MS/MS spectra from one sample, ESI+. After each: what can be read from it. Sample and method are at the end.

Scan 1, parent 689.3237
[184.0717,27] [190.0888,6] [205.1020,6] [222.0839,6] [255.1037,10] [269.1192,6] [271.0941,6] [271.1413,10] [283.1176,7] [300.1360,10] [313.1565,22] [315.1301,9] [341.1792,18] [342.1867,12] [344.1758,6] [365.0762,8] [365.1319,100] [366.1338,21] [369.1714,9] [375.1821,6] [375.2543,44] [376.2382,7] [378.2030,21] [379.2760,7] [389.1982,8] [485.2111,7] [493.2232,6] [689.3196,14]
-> No confident match or formula. RT 6.3 min.

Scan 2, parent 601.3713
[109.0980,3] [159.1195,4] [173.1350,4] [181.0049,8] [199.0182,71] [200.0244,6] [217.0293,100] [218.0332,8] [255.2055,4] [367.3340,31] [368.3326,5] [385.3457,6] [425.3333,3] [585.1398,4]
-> C33H54NaO8+; most likely C33H54O8 as [M+Na]+. No structure assigned. Estimated probability 0.91. RT 6.6 min.

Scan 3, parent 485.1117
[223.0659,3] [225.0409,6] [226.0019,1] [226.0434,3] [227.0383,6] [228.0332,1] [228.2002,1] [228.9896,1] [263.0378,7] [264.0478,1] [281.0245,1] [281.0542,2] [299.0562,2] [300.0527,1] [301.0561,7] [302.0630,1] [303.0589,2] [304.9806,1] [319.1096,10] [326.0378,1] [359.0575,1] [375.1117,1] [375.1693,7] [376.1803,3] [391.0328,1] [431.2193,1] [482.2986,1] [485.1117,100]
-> The ion is C23H21F3N2NaO3S+. This ion alone may not settle the call. Estimated probability 0.90. RT 7.0 min.

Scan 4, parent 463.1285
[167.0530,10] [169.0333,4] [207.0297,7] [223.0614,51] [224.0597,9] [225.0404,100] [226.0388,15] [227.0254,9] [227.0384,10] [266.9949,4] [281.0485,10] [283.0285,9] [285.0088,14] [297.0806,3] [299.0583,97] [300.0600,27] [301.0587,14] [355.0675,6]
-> The ion is C23H22F3N2O3S+. Estimated probability 0.92. RT 7.0 min.

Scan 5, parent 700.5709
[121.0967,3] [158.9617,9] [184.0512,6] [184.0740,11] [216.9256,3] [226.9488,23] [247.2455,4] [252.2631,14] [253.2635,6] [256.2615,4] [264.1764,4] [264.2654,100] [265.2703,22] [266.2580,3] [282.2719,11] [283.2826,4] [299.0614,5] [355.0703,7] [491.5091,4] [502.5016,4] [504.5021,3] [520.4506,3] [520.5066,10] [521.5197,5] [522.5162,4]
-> HexCer 18:1;O2/16:0, C40H77NO8, [M+H]+; hexosylceramide by its class-specific fragments. RT 8.6 min.

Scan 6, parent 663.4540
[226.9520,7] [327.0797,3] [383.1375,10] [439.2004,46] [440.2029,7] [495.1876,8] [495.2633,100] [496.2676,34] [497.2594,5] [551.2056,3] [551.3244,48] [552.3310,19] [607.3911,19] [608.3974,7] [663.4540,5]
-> Level 2: Tris(2,4-di-tert-butylphenyl)phosphate | C42H63O4P | [M+H]+ | CC(C)(C)c1ccc(OP(=O)(Oc2ccc(C(C)(C)C)cc2C(C)(C)C)Oc2ccc(C(C)(C)C)cc2C(C)(C)C)c(C(C)(C)C)c1. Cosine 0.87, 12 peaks. RT 9.8 min.

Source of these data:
Source given for the study: animalia
Mass spectrometer: maXis
Preparation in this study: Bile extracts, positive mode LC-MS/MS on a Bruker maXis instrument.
Method: positive mode LC-MS/MS, maXis
Material: bile
Dataset: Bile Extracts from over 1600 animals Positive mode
Tags: Bile Acids, Animals, Bile Salts
